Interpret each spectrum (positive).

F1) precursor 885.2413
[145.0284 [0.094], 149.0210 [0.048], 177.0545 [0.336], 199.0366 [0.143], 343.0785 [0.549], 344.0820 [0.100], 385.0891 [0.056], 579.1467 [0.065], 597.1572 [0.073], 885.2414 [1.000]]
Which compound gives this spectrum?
[M+Na]+ of C40H46O21: COc1cc(C=CC(=O)OCC2OC(COC(C)=O)(OC3OC(COC(C)=O)C(OC(C)=O)C(O)C3OC(C)=O)C(OC(=O)C=Cc3ccc(O)c(OC)c3)C2O)ccc1O, or an isomer much like it. Likely class: Carboxylic acids and derivatives. Confidence 0.96. Retention time: 4.2 min.
Assigned peaks: 145.0284 C9H5O2+; 149.0210 C6H6NaO3+; 177.0545 C10H9O3+; 199.0366 C10H8NaO3+; 579.1467 C28H28NaO12+; 597.1572 C28H30NaO13+; 885.2414 precursor
Candidates for C40H46O21 [M+Na]+, with the chance of each: 0.17 COc1cc(C=CC(=O)OCC2OC(COC(C)=O)(OC3OC(COC(C)=O)C(OC(C)=O)C(O)C3OC(C)=O)C(OC(=O)C=Cc3ccc(O)c(OC)c3)C2O)ccc1O; 0.10 COc1cc(C=CC(=O)OCC2OC(COC(C)=O)(OC3OC(COC(C)=O)C(O)C(OC(C)=O)C3OC(C)=O)C(OC(=O)C=Cc3ccc(O)c(OC)c3)C2O)ccc1O; 0.06 COc1cc(C=CC(=O)OCC2OC(COC(C)=O)(OC3OC(COC(C)=O)C(OC(C)=O)C(OC(C)=O)C3O)C(OC(=O)C=Cc3ccc(O)c(OC)c3)C2O)ccc1O; 0.04 COc1cc(C=CC(=O)OCC2OC(CO)(OC3OC(COC(C)=O)C(OC(C)=O)C(O)C3OC(C)=O)C(OC(=O)C=Cc3ccc(OC(C)=O)c(OC)c3)C2O)ccc1O (in silico); 0.63 something else

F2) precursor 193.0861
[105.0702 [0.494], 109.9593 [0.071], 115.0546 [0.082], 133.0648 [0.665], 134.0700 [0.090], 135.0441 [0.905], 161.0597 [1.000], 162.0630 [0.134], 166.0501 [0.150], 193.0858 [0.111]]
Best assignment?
Composition C11H13O3+; not identified further. Likely class: Phenols. Confidence 1.00. Retention time: 4.4 min.
Assigned peaks: 105.0702 C8H9+ (loss of C3H4O3); 115.0546 C9H7+ (loss of C2H6O3); 133.0648 C9H9O+ (loss of C2H4O2); 135.0441 C8H7O2+ (loss of C3H6O); 161.0597 C10H9O2+ (loss of CH4O); 193.0858 precursor

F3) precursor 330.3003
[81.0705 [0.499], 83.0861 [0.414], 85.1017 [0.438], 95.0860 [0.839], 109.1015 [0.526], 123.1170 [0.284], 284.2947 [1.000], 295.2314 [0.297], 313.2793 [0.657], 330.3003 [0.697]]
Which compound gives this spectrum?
Composition C19H40NO3+; not identified further. Confidence 0.99. Retention time: 5.1 min.
Assigned peaks: 81.0705 C6H9+; 83.0861 C6H11+; 85.1017 C6H13+; 95.0860 C7H11+; 109.1015 C8H13+; 123.1170 C9H15+; 284.2947 C18H38NO+ (loss of CH2O2); 330.3003 precursor

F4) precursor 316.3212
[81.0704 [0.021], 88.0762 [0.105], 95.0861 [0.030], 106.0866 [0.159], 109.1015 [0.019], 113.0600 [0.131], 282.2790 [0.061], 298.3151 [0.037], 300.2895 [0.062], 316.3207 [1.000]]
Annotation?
Composition C19H42NO2+; not identified further. Likely class: Fatty Acyls. Confidence 1.00. Retention time: 5.1 min.
Assigned peaks: 81.0704 C6H9+; 95.0861 C7H11+; 109.1015 C8H13+; 282.2790 C18H36NO+ (loss of CH6O); 300.2895 C18H38NO2+ (loss of CH4); 316.3207 precursor

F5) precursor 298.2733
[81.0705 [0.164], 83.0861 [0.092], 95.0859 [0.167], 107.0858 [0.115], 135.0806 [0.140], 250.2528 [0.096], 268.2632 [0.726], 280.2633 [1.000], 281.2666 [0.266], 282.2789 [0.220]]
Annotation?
Likely formula C18H35NO2 ([M+H]+, ion C18H36NO2+). Confidence 0.84. Retention time: 4.9 min.
Assigned peaks: 81.0705 C6H9+; 83.0861 C6H11+; 95.0859 C7H11+; 107.0858 C8H11+; 135.0806 C9H11O+; 250.2528 C17H32N+ (loss of CH4O2); 268.2632 C17H34NO+ (loss of CH2O); 280.2633 C18H34NO+ (loss of H2O)

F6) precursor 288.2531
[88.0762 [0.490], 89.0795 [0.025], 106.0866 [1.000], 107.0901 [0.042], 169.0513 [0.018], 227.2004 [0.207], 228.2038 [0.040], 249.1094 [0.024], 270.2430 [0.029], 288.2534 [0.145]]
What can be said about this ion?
[M+H]+ of C16H33NO3: Lauryl diethanolamide, CCCCCCCCCCCC(=O)N(CCO)CCO, or an isomer much like it. Likely class: Fatty Acyls. Confidence 0.99. Retention time: 4.9 min.
Assigned peaks: 88.0762 C4H10NO+; 106.0866 C4H12NO2+; 227.2004 C14H27O2+ (loss of C2H7NO); 288.2534 precursor
Candidates for C16H33NO3 [M+H]+, with the chance of each: 0.16 Lauryl diethanolamide, CCCCCCCCCCCC(=O)N(CCO)CCO; 0.84 something else

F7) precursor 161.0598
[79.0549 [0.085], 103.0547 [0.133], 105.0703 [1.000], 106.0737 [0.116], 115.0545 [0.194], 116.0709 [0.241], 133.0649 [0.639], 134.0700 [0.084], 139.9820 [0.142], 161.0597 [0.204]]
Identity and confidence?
Composition C10H9O2+; not identified further. Possibly formed in the source. Confidence 1.00. Retention time: 4.3 min.
Assigned peaks: 79.0549 C6H7+ (loss of C4H2O2); 103.0547 C8H7+ (loss of C2H2O2); 105.0703 C8H9+ (loss of C2O2); 115.0545 C9H7+ (loss of CH2O2); 133.0649 C9H9O+ (loss of CO); 161.0597 precursor

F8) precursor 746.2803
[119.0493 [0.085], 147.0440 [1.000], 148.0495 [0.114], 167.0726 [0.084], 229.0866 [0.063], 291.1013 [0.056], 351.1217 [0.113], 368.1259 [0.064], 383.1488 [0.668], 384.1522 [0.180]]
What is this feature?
Likely formula C40H40O13 ([M+NH4]+, ion C40H44NO13+). Confidence 0.99. Retention time: 4.4 min.
Assigned peaks: 119.0493 C8H7O+; 147.0440 C9H7O2+; 229.0866 C14H13O3+; 291.1013 C19H15O3+; 351.1217 C21H19O5+; 383.1488 C22H23O6+
Candidates for C40H40O13 [M+NH4]+, with the chance of each: 0.30 COc1cc(C2OC(c3cc(OC)c(O)c(OC)c3)C(COC(=O)C=Cc3ccc(O)cc3)C2COC(=O)C=Cc2ccc(O)cc2)cc(OC)c1O; 0.07 COc1cc(C2OC(c3cc(OC)c(O)c(OC)c3)C(COC(=O)C=Cc3ccc(O)cc3)C2COC(=O)C=Cc2ccc(O)cc2)cc(CO)c1O; 0.63 something else

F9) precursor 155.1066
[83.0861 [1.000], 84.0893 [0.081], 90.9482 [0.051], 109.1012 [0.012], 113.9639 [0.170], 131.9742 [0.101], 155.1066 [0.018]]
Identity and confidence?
Composition C9H15O2+; not identified further. Confidence 0.97. Retention time: 4.9 min.
Assigned peaks: 83.0861 C6H11+ (loss of C3H4O2); 155.1066 precursor
Candidates for C9H14O2 [M+H]+, with the chance of each: 0.21 [(E)-hex-3-enyl] prop-2-enoate, C=CC(=O)OCCC=CCC; 0.79 something else

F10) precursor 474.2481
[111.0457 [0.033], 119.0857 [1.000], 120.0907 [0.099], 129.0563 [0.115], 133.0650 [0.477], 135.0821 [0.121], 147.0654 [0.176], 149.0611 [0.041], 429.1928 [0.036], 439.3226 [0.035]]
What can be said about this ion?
C25H33N5NaO3+ fits the precursor and fragments; [M+Na]+ of C25H33N5O3. Structure not assigned. Retention time: 4.4 min.
Assigned peaks: 119.0857 C9H11+; 129.0563 C7H8NNa+•; 133.0650 C9H9O+; 147.0654 C5H8N4Na+; 149.0611 C9H9O2+

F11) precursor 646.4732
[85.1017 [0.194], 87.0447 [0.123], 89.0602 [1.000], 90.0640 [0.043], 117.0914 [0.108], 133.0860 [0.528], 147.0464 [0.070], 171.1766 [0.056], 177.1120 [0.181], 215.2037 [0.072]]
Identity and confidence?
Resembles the [M+NH4]+ spectrum of Polidocanol (CCCCCCCCCCCCOCCOCCOCCOCCOCCOCCOCCOCCOCCO, m/z 600.4681); the precursor differs by +CH2O2. Formula C31H64O12, [M+NH4]+. Treat the relationship as a lead only. Retention time: 5.1 min.
Assigned peaks: 85.1017 C6H13+; 87.0447 C4H7O2+; 89.0602 C4H9O2+; 117.0914 C6H13O2+; 133.0860 C6H13O3+; 177.1120 C8H17O4+

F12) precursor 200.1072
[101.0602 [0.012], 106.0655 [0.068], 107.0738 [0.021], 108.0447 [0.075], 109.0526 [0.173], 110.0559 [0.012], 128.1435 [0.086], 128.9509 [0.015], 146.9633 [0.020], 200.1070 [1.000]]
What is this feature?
Likely formula C13H13NO ([M+H]+, ion C13H14NO+). Likely class: Benzene and substituted derivatives. Confidence 0.93. Retention time: 4.3 min.
Assigned peaks: 106.0655 C7H8N+ (loss of C6H6O); 107.0738 C7H9N+•; 108.0447 C6H6NO+ (loss of C7H8); 109.0526 C6H7NO+•; 200.1070 precursor

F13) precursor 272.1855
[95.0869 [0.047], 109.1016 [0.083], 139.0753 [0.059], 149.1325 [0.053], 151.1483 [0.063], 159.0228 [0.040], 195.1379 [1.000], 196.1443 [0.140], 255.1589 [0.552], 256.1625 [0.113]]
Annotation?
Likely formula C14H22O4 ([M+NH4]+, ion C14H26NO4+). Confidence 0.98. Retention time: 4.3 min.
Assigned peaks: 95.0869 C7H11+; 109.1016 C8H13+; 139.0753 C8H11O2+; 149.1325 C11H17+; 151.1483 C11H19+; 195.1379 C12H19O2+ (loss of C2H7NO2); 255.1589 C14H23O4+ (loss of NH3)
Candidates for C14H22O4 [M+NH4]+, with the chance of each: 0.17 CCC1(C(C)C)OC(=O)C(=C(C)OC(C)=O)C1C; 0.06 CC(C)(C)CC(C)(C)C1=CC(=O)OC1CC(=O)O; 0.05 CCC1(CC)OC(=O)C(=C(C)OC(C)=O)C1(C)C; 0.72 something else

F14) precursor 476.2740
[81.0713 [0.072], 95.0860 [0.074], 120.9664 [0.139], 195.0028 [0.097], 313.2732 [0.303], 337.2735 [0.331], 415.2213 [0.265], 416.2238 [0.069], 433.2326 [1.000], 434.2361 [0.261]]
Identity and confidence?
Level 3: C21H44NO7P | [M+Na]+ | LPE 16:0 or isomer. Belongs to lysophosphatidylethanolamine. Retention time: 5.2 min.
Assigned peaks: 95.0860 C7H11+; 195.0028 C3H9NaO6P+; 313.2732 C19H37O3+; 415.2213 C19H37NaO6P+ (loss of C2H7NO); 433.2326 C19H39NaO7P+ (loss of C2H5N)

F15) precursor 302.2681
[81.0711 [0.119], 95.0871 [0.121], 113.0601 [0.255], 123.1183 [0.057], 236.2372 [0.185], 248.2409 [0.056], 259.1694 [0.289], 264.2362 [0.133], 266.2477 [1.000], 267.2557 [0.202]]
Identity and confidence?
Likely formula C17H35NO3 ([M+H]+, ion C17H36NO3+). Confidence 0.94. Retention time: 4.3 min.
Assigned peaks: 81.0711 C6H9+; 113.0601 C6H9O2+; 123.1183 C9H15+; 236.2372 C16H30N+ (loss of CH6O3); 266.2477 C17H32NO+ (loss of 2 H2O)

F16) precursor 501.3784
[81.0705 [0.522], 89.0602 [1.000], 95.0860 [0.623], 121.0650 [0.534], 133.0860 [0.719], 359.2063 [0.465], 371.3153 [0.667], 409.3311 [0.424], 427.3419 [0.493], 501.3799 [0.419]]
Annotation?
C28H53O7+ fits the precursor and fragments; [M+H]+ of C28H52O7. Structure not assigned. Retention time: 5.4 min.
Assigned peaks: 81.0705 C6H9+; 95.0860 C7H11+; 121.0650 C8H9O+; 359.2063 C18H31O7+; 371.3153 C22H43O4+; 409.3311 C25H45O4+ (loss of C3H8O3); 427.3419 C25H47O5+ (loss of C3H6O2); 501.3799 precursor

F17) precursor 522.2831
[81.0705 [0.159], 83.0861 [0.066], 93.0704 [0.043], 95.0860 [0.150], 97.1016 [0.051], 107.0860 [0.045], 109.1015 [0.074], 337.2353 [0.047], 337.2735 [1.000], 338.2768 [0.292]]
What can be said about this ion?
Composition C24H45NO9P+; not identified further. Likely class: Glycerophospholipids. Confidence 0.99. Retention time: 5.0 min.
Assigned peaks: 81.0705 C6H9+; 83.0861 C6H11+; 93.0704 C7H9+; 95.0860 C7H11+; 97.1016 C7H13+; 107.0860 C8H11+; 109.1015 C8H13+; 337.2735 C21H37O3+

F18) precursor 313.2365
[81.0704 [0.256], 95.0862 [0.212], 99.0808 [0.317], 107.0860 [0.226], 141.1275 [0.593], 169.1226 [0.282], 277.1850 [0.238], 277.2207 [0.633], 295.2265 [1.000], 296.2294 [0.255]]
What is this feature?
Composition C18H33O4+; not identified further. Confidence 1.00. Retention time: 4.2 min.
Assigned peaks: 81.0704 C6H9+; 95.0862 C7H11+; 99.0808 C6H11O+; 107.0860 C8H11+; 141.1275 C9H17O+; 169.1226 C10H17O2+; 295.2265 C18H31O3+ (loss of H2O)

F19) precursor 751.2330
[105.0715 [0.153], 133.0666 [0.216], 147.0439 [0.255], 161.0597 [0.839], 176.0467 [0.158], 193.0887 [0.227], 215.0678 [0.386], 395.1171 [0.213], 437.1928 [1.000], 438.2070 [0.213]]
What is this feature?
Likely formula C40H40O13 ([M+Na]+, ion C40H40NaO13+). Confidence 0.94. Retention time: 4.8 min.
Assigned peaks: 147.0439 C9H7O2+; 161.0597 C10H9O2+; 176.0467 C10H8O3+•; 215.0678 C11H12NaO3+; 395.1171 C13H24NaO12+

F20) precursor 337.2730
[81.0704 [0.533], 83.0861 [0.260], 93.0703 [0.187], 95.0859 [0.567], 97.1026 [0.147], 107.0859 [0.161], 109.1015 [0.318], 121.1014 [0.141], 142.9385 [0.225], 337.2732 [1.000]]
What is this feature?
Composition C21H37O3+; not identified further. Possibly formed in the source. Confidence 1.00. Retention time: 5.3 min.
Assigned peaks: 81.0704 C6H9+; 83.0861 C6H11+; 93.0703 C7H9+; 95.0859 C7H11+; 107.0859 C8H11+; 109.1015 C8H13+; 121.1014 C9H13+; 337.2732 precursor

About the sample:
Organism: Zea mays
Instrument: Q-Exactive
Study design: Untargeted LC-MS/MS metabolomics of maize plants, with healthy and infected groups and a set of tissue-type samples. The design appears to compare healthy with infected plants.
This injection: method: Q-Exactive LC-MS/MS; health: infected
Title: 3D-Maize I
MassIVE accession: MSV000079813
